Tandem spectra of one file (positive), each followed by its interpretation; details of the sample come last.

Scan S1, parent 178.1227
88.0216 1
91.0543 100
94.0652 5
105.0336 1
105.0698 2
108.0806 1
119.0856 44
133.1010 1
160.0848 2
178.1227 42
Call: Ion formula C11H16NO+; adduct and structure open. Eluted at 6.7 min.
Peaks:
- 178.1227 = C11H16NO+ precursor
- 119.0856 = C9H11+ (loss of C2H5NO)
- 94.0652 = C6H8N+ (loss of C5H8O)
- 91.0543 = C7H7+ (loss of C4H9NO)

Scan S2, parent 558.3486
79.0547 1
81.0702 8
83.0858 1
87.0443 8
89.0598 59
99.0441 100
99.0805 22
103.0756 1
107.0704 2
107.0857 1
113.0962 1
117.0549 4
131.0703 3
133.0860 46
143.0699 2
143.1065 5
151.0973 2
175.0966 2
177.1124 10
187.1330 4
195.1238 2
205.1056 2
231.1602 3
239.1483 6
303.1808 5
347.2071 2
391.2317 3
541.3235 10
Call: Ion C25H52NO12+, likely [M+NH4]+ of C25H48O12; structure open. Eluted at 6.7 min.
Peaks:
- 541.3235 = C25H49O12+ (loss of NH3)
- 303.1808 = C15H27O6+
- 239.1483 = C10H23O6+
- 177.1124 = C8H17O4+
- 143.1065 = C8H15O2+
- 133.0860 = C6H13O3+
- 117.0549 = C5H9O3+
- 99.0805 = C6H11O+
- 99.0441 = C5H7O2+
- 89.0598 = C4H9O2+
- 87.0443 = C4H7O2+
- 81.0702 = C6H9+

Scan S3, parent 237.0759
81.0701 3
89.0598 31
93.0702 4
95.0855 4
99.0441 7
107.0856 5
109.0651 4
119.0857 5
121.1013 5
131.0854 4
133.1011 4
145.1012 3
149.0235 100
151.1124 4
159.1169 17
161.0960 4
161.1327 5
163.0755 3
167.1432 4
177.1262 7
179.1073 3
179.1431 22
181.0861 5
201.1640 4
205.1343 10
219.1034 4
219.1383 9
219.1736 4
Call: Ion formula C12H13O5+; adduct and structure open. Eluted at 6.7 min.
Peaks:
- 181.0861 = C10H13O3+ (loss of C2O2)
- 149.0235 = C8H5O3+ (loss of C4H8O2)
- 121.1013 = C9H13+
- 119.0857 = C9H11+
- 109.0651 = C7H9O+
- 107.0856 = C8H11+
- 99.0441 = C5H7O2+
- 93.0702 = C7H9+
- 89.0598 = C4H9O2+
Structure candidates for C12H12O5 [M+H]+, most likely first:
- 2-(2-ethenoxyethoxycarbonyl)benzoic acid, C=COCCOC(=O)c1ccccc1C(=O)O: 0.10
- O=C1OCCOCCOC(=O)c2ccccc21: 0.04
- something else: 0.86

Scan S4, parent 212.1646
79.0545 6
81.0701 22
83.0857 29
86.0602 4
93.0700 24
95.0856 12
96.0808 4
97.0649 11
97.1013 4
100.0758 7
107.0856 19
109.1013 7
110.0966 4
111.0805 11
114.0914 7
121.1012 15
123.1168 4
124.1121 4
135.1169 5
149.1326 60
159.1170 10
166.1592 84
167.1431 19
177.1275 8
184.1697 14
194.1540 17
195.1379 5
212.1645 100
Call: Ion formula C12H22NO2+; adduct and structure open. Eluted at 6.7 min.
Peaks:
- 212.1645 = C12H22NO2+ precursor
- 195.1379 = C12H19O2+ (loss of NH3)
- 194.1540 = C12H20NO+ (loss of H2O)
- 184.1697 = C11H22NO+ (loss of CO)
- 177.1275 = C12H17O+ (loss of H2O + NH3)
- 167.1431 = C11H19O+ (loss of CH3NO)
- 166.1592 = C11H20N+ (loss of CH2O2)
- 159.1170 = C12H15+ (loss of 2 H2O + NH3)
- 149.1326 = C11H17+ (loss of CH5NO2)
- 135.1169 = C10H15+ (loss of C2H7NO2)
- 124.1121 = C8H14N+ (loss of C4H8O2)
- 123.1168 = C9H15+ (loss of C3H7NO2)
- 121.1012 = C9H13+ (loss of C3H9NO2)
- 114.0914 = C6H12NO+ (loss of C6H10O)
- 111.0805 = C7H11O+
- 110.0966 = C7H12N+
- 109.1013 = C8H13+
- 107.0856 = C8H11+
- 100.0758 = C5H10NO+
- 97.1013 = C7H13+
- 97.0649 = C6H9O+
- 96.0808 = C6H10N+
- 95.0856 = C7H11+
- 93.0700 = C7H9+
- 86.0602 = C4H8NO+
- 83.0857 = C6H11+
- 81.0701 = C6H9+
- 79.0545 = C6H7+

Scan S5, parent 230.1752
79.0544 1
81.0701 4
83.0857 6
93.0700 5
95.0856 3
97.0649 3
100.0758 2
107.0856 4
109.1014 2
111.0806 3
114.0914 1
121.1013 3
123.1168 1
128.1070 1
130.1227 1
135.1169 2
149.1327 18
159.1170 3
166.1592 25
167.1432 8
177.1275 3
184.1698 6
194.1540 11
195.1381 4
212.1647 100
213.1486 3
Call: Ion C12H24NO3+, likely [M+H]+ of C12H23NO3; structure open. Eluted at 6.7 min.
Peaks:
- 212.1647 = C12H22NO2+ (loss of H2O)
- 194.1540 = C12H20NO+ (loss of 2 H2O)
- 184.1698 = C11H22NO+ (loss of CH2O2)
- 167.1432 = C11H19O+ (loss of CH5NO2)
- 166.1592 = C11H20N+ (loss of CH2O2 + H2O)
- 149.1327 = C11H17+ (loss of CH7NO3)
- 107.0856 = C8H11+
- 93.0700 = C7H9+
- 83.0857 = C6H11+
- 81.0701 = C6H9+
Structure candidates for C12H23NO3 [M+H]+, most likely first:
- 12-amino-12-oxododecanoic acid, NC(=O)CCCCCCCCCCC(=O)O (in silico): 0.21
- something else: 0.79

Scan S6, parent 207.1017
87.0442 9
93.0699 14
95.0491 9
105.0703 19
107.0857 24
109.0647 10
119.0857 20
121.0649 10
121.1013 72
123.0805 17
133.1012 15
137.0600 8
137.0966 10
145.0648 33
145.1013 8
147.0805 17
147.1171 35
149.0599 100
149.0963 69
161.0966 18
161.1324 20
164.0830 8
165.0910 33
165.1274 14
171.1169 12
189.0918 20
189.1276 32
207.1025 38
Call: Ion formula C12H15O3+; adduct and structure open. Eluted at 6.7 min.
Peaks:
- 207.1025 = C12H15O3+ precursor
- 189.0918 = C12H13O2+ (loss of H2O)
- 165.0910 = C10H13O2+ (loss of C2H2O)
- 161.0966 = C11H13O+ (loss of CH2O2)
- 149.0963 = C10H13O+ (loss of C2H2O2)
- 149.0599 = C9H9O2+ (loss of C3H6O)
- 147.0805 = C10H11O+ (loss of C2H4O2)
- 145.1013 = C11H13+ (loss of CH2O3)
- 145.0648 = C10H9O+ (loss of C2H6O2)
- 137.0966 = C9H13O+ (loss of C3H2O2)
- 137.0600 = C8H9O2+ (loss of C4H6O)
- 133.1012 = C10H13+ (loss of C2H2O3)
- 123.0805 = C8H11O+ (loss of C4H4O2)
- 121.1013 = C9H13+ (loss of C3H2O3)
- 121.0649 = C8H9O+ (loss of C4H6O2)
- 119.0857 = C9H11+ (loss of C3H4O3)
- 109.0647 = C7H9O+ (loss of C5H6O2)
- 107.0857 = C8H11+
- 105.0703 = C8H9+
- 95.0491 = C6H7O+
- 93.0699 = C7H9+
- 87.0442 = C4H7O2+

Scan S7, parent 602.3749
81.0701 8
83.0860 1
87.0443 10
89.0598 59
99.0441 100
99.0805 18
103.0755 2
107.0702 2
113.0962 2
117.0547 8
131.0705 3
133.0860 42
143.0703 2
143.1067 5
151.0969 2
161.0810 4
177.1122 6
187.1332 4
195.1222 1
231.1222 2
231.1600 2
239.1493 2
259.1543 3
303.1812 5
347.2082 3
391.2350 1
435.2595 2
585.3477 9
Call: Ion C27H56NO13+, likely [M+NH4]+ of C27H52O13; structure open. Eluted at 6.7 min.
Peaks:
- 585.3477 = C27H53O13+ (loss of NH3)
- 303.1812 = C15H27O6+
- 187.1332 = C10H19O3+
- 177.1122 = C8H17O4+
- 143.1067 = C8H15O2+
- 133.0860 = C6H13O3+
- 117.0547 = C5H9O3+
- 99.0805 = C6H11O+
- 99.0441 = C5H7O2+
- 89.0598 = C4H9O2+
- 87.0443 = C4H7O2+
- 81.0701 = C6H9+

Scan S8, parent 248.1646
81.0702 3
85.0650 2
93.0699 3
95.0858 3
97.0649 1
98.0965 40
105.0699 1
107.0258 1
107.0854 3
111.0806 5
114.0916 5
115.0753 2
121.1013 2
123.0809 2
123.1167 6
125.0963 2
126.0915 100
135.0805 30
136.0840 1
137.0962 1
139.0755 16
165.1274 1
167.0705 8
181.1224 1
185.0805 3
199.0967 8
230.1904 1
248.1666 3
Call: Ion formula C15H22NO2+; adduct and structure open. Eluted at 6.8 min.
Peaks:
- 248.1666 = C15H22NO2+ precursor
- 139.0755 = C8H11O2+
- 135.0805 = C9H11O+
- 126.0915 = C7H12NO+
- 123.1167 = C9H15+
- 114.0916 = C6H12NO+
- 111.0806 = C7H11O+
- 98.0965 = C6H12N+

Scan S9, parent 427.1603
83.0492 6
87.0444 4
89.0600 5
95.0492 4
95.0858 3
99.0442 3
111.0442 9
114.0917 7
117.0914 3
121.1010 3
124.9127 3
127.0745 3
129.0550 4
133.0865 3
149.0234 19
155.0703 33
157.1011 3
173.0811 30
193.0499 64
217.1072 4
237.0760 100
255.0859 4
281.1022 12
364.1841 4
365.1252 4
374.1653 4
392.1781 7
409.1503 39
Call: Ion C20H27O10+, likely [M+H]+ of C20H26O10; structure open. Eluted at 6.8 min.
Peaks:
- 409.1503 = C20H25O9+ (loss of H2O)
- 281.1022 = C14H17O6+
- 255.0859 = C12H15O6+
- 237.0760 = C12H13O5+
- 193.0499 = C10H9O4+
- 173.0811 = C8H13O4+
- 155.0703 = C8H11O3+
- 149.0234 = C8H5O3+
- 129.0550 = C6H9O3+
- 111.0442 = C6H7O2+
- 89.0600 = C4H9O2+
- 87.0444 = C4H7O2+
- 83.0492 = C5H7O+

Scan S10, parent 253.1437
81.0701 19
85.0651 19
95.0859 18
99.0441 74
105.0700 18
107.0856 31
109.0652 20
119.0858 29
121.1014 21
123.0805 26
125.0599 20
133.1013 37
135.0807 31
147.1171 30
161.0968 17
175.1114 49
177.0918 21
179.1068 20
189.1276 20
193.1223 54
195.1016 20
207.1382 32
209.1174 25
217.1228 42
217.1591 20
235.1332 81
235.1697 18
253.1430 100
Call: Ion C14H21O4+, likely [M+H]+ of C14H20O4; structure open. Eluted at 6.8 min.
Peaks:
- 253.1430 = C14H21O4+ precursor
- 235.1332 = C14H19O3+ (loss of H2O)
- 217.1228 = C14H17O2+ (loss of 2 H2O)
- 209.1174 = C12H17O3+ (loss of C2H4O)
- 207.1382 = C13H19O2+ (loss of CH2O2)
- 195.1016 = C11H15O3+ (loss of C3H6O)
- 193.1223 = C12H17O2+ (loss of C2H4O2)
- 189.1276 = C13H17O+ (loss of CH2O2 + H2O)
- 179.1068 = C11H15O2+ (loss of C3H6O2)
- 177.0918 = C11H13O2+ (loss of C3H8O2)
- 175.1114 = C12H15O+ (loss of C2H6O3)
- 161.0968 = C11H13O+ (loss of C3H8O3)
- 147.1171 = C11H15+
- 135.0807 = C9H11O+
- 133.1013 = C10H13+
- 125.0599 = C7H9O2+
- 123.0805 = C8H11O+
- 121.1014 = C9H13+
- 119.0858 = C9H11+
- 109.0652 = C7H9O+
- 107.0856 = C8H11+
- 105.0700 = C8H9+
- 99.0441 = C5H7O2+
- 95.0859 = C7H11+
- 85.0651 = C5H9O+
- 81.0701 = C6H9+

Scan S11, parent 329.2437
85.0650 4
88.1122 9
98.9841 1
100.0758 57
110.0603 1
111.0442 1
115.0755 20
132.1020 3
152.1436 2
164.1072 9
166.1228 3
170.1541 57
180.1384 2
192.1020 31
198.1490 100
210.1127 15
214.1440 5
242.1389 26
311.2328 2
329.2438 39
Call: Ion C17H33N2O4+, likely [M+H]+ of C17H32N2O4; structure open. Eluted at 6.8 min.
Peaks:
- 329.2438 = C17H33N2O4+ precursor
- 242.1389 = C12H20NO4+ (loss of C5H13N)
- 214.1440 = C11H20NO3+
- 198.1490 = C11H20NO2+
- 170.1541 = C10H20NO+
- 164.1072 = C10H14NO+
- 115.0755 = C6H11O2+
- 100.0758 = C5H10NO+
- 88.1122 = C5H14N+

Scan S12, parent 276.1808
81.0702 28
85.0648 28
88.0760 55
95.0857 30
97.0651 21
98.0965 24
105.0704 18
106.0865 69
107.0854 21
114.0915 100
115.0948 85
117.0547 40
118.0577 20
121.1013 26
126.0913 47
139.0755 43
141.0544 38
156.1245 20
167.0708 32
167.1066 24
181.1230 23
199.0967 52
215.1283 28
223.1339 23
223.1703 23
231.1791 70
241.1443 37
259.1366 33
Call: Ion formula C13H26NO5+; adduct and structure open. Eluted at 6.8 min.
Peaks:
- 241.1443 = C13H21O4+ (loss of H2O + NH3)
- 223.1339 = C13H19O3+ (loss of 2 H2O + NH3)
- 215.1283 = C11H19O4+ (loss of C2H7NO)
- 199.0967 = C10H15O4+ (loss of C3H11NO)
- 181.1230 = C11H17O2+ (loss of C2H9NO3)
- 167.1066 = C10H15O2+
- 141.0544 = C7H9O3+
- 139.0755 = C8H11O2+
- 121.1013 = C9H13+
- 117.0547 = C5H9O3+
- 107.0854 = C8H11+
- 105.0704 = C8H9+
- 97.0651 = C6H9O+
- 95.0857 = C7H11+
- 85.0648 = C5H9O+
- 81.0702 = C6H9+

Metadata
Source given for the study: environmental samples
Mass spectrometer: Q Exactive
Setting: coral reef
Material: reef water dissolved organic matter
Study: Moorea2021 Diel PearlJam Recharge
Tags: Coral reefs, DOM
